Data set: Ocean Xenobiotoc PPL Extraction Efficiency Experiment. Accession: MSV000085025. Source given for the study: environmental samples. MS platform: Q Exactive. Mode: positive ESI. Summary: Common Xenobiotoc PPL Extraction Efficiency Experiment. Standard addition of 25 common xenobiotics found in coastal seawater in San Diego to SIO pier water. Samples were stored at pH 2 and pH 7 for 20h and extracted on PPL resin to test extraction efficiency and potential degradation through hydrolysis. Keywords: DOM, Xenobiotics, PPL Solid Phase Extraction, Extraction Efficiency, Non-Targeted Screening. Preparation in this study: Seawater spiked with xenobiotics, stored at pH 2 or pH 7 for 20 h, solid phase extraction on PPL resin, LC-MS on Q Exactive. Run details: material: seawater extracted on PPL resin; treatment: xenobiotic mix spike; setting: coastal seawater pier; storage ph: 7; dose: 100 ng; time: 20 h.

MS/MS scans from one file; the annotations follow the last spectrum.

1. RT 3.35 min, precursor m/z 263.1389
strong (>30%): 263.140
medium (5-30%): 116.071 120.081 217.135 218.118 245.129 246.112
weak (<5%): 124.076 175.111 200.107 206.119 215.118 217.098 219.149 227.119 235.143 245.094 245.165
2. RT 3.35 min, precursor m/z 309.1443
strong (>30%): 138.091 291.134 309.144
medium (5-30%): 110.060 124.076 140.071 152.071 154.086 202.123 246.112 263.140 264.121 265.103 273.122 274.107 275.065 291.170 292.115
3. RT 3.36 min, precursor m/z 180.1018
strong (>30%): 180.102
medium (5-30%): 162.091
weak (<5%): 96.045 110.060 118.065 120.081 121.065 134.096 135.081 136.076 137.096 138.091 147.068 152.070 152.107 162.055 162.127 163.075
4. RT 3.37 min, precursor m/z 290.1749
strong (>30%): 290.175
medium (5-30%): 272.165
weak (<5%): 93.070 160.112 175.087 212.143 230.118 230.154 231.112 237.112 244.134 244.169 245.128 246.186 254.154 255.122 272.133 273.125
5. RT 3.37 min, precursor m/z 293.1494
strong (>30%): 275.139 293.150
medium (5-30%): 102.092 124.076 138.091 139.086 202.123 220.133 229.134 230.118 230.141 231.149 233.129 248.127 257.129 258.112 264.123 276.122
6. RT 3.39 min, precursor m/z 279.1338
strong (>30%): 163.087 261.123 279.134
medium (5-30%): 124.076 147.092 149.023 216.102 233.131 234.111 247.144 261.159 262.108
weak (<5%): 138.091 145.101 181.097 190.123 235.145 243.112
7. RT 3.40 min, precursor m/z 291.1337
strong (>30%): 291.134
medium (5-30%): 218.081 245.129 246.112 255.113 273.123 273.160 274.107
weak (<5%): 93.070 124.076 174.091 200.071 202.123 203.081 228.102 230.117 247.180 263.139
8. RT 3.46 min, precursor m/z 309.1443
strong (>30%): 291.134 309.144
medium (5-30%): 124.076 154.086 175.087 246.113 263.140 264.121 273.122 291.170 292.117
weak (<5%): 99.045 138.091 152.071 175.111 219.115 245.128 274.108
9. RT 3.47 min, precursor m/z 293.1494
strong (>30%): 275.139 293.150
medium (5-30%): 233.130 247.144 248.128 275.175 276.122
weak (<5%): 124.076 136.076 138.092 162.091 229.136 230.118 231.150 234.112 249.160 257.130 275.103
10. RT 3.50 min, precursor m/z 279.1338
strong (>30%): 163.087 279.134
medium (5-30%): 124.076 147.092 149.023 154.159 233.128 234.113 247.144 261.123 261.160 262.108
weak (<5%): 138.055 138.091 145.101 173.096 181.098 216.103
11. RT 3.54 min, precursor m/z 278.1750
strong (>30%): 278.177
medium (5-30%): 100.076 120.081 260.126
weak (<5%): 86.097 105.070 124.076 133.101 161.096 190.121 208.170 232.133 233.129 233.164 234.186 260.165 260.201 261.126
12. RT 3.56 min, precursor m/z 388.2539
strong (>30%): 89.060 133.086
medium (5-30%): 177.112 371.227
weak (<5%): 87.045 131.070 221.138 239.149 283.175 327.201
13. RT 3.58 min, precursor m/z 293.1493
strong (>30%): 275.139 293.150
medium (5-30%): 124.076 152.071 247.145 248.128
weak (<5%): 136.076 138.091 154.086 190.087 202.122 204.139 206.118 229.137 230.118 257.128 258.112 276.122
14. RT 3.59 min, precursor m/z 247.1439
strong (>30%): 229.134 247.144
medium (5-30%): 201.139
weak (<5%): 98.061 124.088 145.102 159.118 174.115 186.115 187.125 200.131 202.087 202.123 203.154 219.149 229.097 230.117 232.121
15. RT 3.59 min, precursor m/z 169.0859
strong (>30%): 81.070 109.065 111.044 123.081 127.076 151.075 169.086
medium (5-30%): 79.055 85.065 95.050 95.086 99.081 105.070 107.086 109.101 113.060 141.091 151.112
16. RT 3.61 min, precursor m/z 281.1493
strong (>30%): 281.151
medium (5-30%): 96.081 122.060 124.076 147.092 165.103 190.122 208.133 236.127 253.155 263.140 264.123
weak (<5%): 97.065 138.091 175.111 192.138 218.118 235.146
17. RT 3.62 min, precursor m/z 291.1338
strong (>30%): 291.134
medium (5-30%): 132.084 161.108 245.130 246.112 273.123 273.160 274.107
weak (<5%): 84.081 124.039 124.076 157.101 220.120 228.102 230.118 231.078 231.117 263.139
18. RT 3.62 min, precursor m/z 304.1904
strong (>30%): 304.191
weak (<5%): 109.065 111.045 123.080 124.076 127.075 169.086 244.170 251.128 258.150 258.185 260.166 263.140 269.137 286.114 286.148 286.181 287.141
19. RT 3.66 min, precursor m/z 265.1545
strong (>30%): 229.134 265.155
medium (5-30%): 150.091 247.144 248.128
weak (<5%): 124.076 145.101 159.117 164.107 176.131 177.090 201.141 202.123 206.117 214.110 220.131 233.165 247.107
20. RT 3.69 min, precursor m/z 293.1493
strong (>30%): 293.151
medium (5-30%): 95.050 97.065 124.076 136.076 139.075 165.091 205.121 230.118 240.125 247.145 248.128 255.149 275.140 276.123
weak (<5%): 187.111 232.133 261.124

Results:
1 (263.1389): The ion is C14H19N2O3+.
Annotated peaks: 263.140: C14H19N2O3+ precursor; 246.112: C14H16NO3+; 245.129: C14H17N2O2+; 227.119: C14H15N2O+; 219.149: C13H19N2O+; 218.118: C13H16NO2+; 217.098: C12H13N2O2+; 215.118: C13H15N2O+; 200.107: C13H14NO+; 124.076: C7H10NO+; 120.081: C8H10N+; 116.071: C5H10NO2+
2 (309.1443): The ion is C15H21N2O5+.
Annotated peaks: 309.144: C15H21N2O5+ precursor; 291.134: C15H19N2O4+; 263.140: C14H19N2O3+; 246.112: C14H16NO3+; 202.123: C13H16NO+; 154.086: C8H12NO2+; 152.071: C8H10NO2+; 140.071: C7H10NO2+; 138.091: C8H12NO+; 124.076: C7H10NO+; 110.060: C6H8NO+
3 (180.1018): C10H14NO2+; most likely C10H13NO2 as [M+H]+. No structure assigned.
Annotated peaks: 180.102: C10H14NO2+ precursor; 163.075: C10H11O2+; 162.091: C10H12NO+; 152.107: C9H14NO+; 152.070: C8H10NO2+; 138.091: C8H12NO+; 135.081: C9H11O+; 134.096: C9H12N+; 121.065: C8H9O+; 110.060: C6H8NO+
4 (290.1749): The ion is C17H24NO3+. Estimated probability 1.00.
Annotated peaks: 290.175: C17H24NO3+ precursor; 272.165: C17H22NO2+; 254.154: C17H20NO+; 246.186: C16H24NO+; 244.169: C16H22NO+; 244.134: C15H18NO2+; 230.154: C15H20NO+; 230.118: C14H16NO2+; 212.143: C15H18N+; 160.112: C11H14N+; 93.070: C7H9+
5 (293.1494): The ion is C15H21N2O4+.
Annotated peaks: 293.150: C15H21N2O4+ precursor; 275.139: C15H19N2O3+; 264.123: C14H18NO4+; 258.112: C15H16NO3+; 257.129: C15H17N2O2+; 233.129: C13H17N2O2+; 231.149: C14H19N2O+; 230.141: C14H18N2O+•; 230.118: C14H16NO2+; 229.134: C14H17N2O+; 220.133: C13H18NO2+; 202.123: C13H16NO+; 139.086: C7H11N2O+; 138.091: C8H12NO+; 124.076: C7H10NO+; 102.092: C5H12NO+
6 (279.1338): Best ion formula, uncertain: C14H19N2O4+. Estimated probability 0.89.
Annotated peaks: 279.134: C14H19N2O4+ precursor; 262.108: C14H16NO4+; 261.123: C14H17N2O3+; 216.102: C13H14NO2+; 190.123: C12H16NO+; 181.097: C9H13N2O2+; 163.087: C9H11N2O+; 149.023: C8H5O3+; 147.092: C9H11N2+; 145.101: C11H13+; 138.091: C8H12NO+; 124.076: C7H10NO+
7 (291.1337): The ion is C15H19N2O4+.
Annotated peaks: 291.134: C15H19N2O4+ precursor; 274.107: C15H16NO4+; 273.123: C15H17N2O3+; 263.139: C14H19N2O3+; 255.113: C15H15N2O2+; 245.129: C14H17N2O2+; 230.117: C14H16NO2+; 228.102: C14H14NO2+; 218.081: C12H12NO3+; 203.081: C11H11N2O2+; 202.123: C13H16NO+; 200.071: C12H10NO2+; 174.091: C11H12NO+; 124.076: C7H10NO+; 93.070: C7H9+
8 (309.1443): The ion is C15H21N2O5+. Estimated probability 0.99.
Annotated peaks: 309.144: C15H21N2O5+ precursor; 292.117: C15H18NO5+; 291.134: C15H19N2O4+; 274.108: C15H16NO4+; 263.140: C14H19N2O3+; 246.113: C14H16NO3+; 175.087: C10H11N2O+; 154.086: C8H12NO2+; 152.071: C8H10NO2+; 138.091: C8H12NO+; 124.076: C7H10NO+; 99.045: C5H7O2+
9 (293.1494): The ion is C15H21N2O4+.
Annotated peaks: 293.150: C15H21N2O4+ precursor; 275.139: C15H19N2O3+; 257.130: C15H17N2O2+; 249.160: C14H21N2O2+; 248.128: C14H18NO3+; 247.144: C14H19N2O2+; 234.112: C13H16NO3+; 233.130: C13H17N2O2+; 231.150: C14H19N2O+; 230.118: C14H16NO2+; 162.091: C10H12NO+; 138.092: C8H12NO+; 136.076: C8H10NO+; 124.076: C7H10NO+
10 (279.1338): Best ion formula, uncertain: C14H19N2O4+. Estimated probability 0.89.
Annotated peaks: 279.134: C14H19N2O4+ precursor; 262.108: C14H16NO4+; 261.123: C14H17N2O3+; 234.113: C13H16NO3+; 181.098: C9H13N2O2+; 163.087: C9H11N2O+; 149.023: C8H5O3+; 147.092: C9H11N2+; 138.091: C8H12NO+; 138.055: C7H8NO2+; 124.076: C7H10NO+
11 (278.1750): The ion is C16H24NO3+.
Annotated peaks: 278.177: C16H24NO3+ precursor; 260.165: C16H22NO2+; 234.186: C15H24NO+; 208.170: C13H22NO+; 161.096: C11H13O+; 124.076: C7H10NO+; 120.081: C8H10N+; 105.070: C8H9+; 100.076: C5H10NO+; 86.097: C5H12N+
12 (388.2539): [M+NH4]+ of C16H34O9: Octaethylene glycol, OCCOCCOCCOCCOCCOCCOCCOCCO. Likely class: Organooxygen compounds. Estimated probability 0.91.
Annotated peaks: 371.227: C16H35O9+; 177.112: C8H17O4+; 89.060: C4H9O2+; 87.045: C4H7O2+
Structure candidates for C16H34O9 [M+NH4]+, most likely first: Octaethylene glycol, OCCOCCOCCOCCOCCOCCOCCOCCO: 0.91; other: 0.09
13 (293.1493): The ion is C15H21N2O4+.
Annotated peaks: 293.150: C15H21N2O4+ precursor; 275.139: C15H19N2O3+; 258.112: C15H16NO3+; 248.128: C14H18NO3+; 247.145: C14H19N2O2+; 230.118: C14H16NO2+; 206.118: C12H16NO2+; 204.139: C13H18NO+; 202.122: C13H16NO+; 190.087: C11H12NO2+; 154.086: C8H12NO2+; 152.071: C8H10NO2+; 138.091: C8H12NO+; 136.076: C8H10NO+; 124.076: C7H10NO+
Structure candidates for C15H20N2O4 [M+H]+, most likely first: Bripiodionen, CC(C)C1OC(=C2C(=O)C(CC(N)=O)N=C2O)C=CC1C: 0.08; Epiderstatin, CC1CC(C)C(O)=NC1=CC(=O)CC1CC(=O)N=C(O)C1: 0.04; other: 0.88
14 (247.1439): The ion is C14H19N2O2+.
Annotated peaks: 247.144: C14H19N2O2+ precursor; 229.134: C14H17N2O+; 203.154: C13H19N2+; 201.139: C13H17N2+
15 (169.0859): The ion is C9H13O3+. Estimated probability 1.00.
Annotated peaks: 169.086: C9H13O3+ precursor; 151.075: C9H11O2+; 141.091: C8H13O2+; 127.076: C7H11O2+; 123.081: C8H11O+; 113.060: C6H9O2+; 111.044: C6H7O2+; 109.065: C7H9O+; 107.086: C8H11+; 105.070: C8H9+; 99.081: C6H11O+; 95.086: C7H11+; 95.050: C6H7O+; 85.065: C5H9O+; 81.070: C6H9+; 79.055: C6H7+
16 (281.1493): The ion is C14H21N2O4+. Estimated probability 0.91.
Annotated peaks: 281.151: C14H21N2O4+ precursor; 264.123: C14H18NO4+; 263.140: C14H19N2O3+; 253.155: C13H21N2O3+; 218.118: C13H16NO2+; 208.133: C12H18NO2+; 192.138: C12H18NO+; 190.122: C12H16NO+; 175.111: C12H15O+; 165.103: C9H13N2O+; 147.092: C9H11N2+; 138.091: C8H12NO+; 124.076: C7H10NO+; 122.060: C7H8NO+; 97.065: C6H9O+; 96.081: C6H10N+
17 (291.1338): The ion is C15H19N2O4+.
Annotated peaks: 291.134: C15H19N2O4+ precursor; 273.123: C15H17N2O3+; 263.139: C14H19N2O3+; 230.118: C14H16NO2+; 228.102: C14H14NO2+; 161.108: C10H13N2+; 157.101: C12H13+; 124.076: C7H10NO+; 124.039: C6H6NO2+; 84.081: C5H10N+
18 (304.1904): The ion is C18H26NO3+.
Annotated peaks: 304.191: C18H26NO3+ precursor; 286.181: C18H24NO2+; 260.166: C16H22NO2+; 258.185: C17H24NO+; 258.150: C16H20NO2+; 244.170: C16H22NO+; 169.086: C9H13O3+; 127.075: C7H11O2+; 124.076: C7H10NO+; 123.080: C8H11O+; 111.045: C6H7O2+; 109.065: C7H9O+
19 (265.1545): The ion is C14H21N2O3+.
Annotated peaks: 265.155: C14H21N2O3+ precursor; 248.128: C14H18NO3+; 247.144: C14H19N2O2+; 229.134: C14H17N2O+; 206.117: C12H16NO2+; 202.123: C13H16NO+; 164.107: C10H14NO+; 159.117: C12H15+; 150.091: C9H12NO+; 145.101: C11H13+; 124.076: C7H10NO+
20 (293.1493): The ion is C15H21N2O4+. Estimated probability 1.00.
Annotated peaks: 293.151: C15H21N2O4+ precursor; 276.123: C15H18NO4+; 275.140: C15H19N2O3+; 261.124: C14H17N2O3+; 248.128: C14H18NO3+; 247.145: C14H19N2O2+; 232.133: C14H18NO2+; 230.118: C14H16NO2+; 187.111: C13H15O+; 165.091: C10H13O2+; 139.075: C8H11O2+; 136.076: C8H10NO+; 124.076: C7H10NO+; 97.065: C6H9O+; 95.050: C6H7O+
Structure candidates for C15H20N2O4 [M+H]+, most likely first: Bripiodionen, CC(C)C1OC(=C2C(=O)C(CC(N)=O)N=C2O)C=CC1C: 0.08; Epiderstatin, CC1CC(C)C(O)=NC1=CC(=O)CC1CC(=O)N=C(O)C1: 0.04; other: 0.88
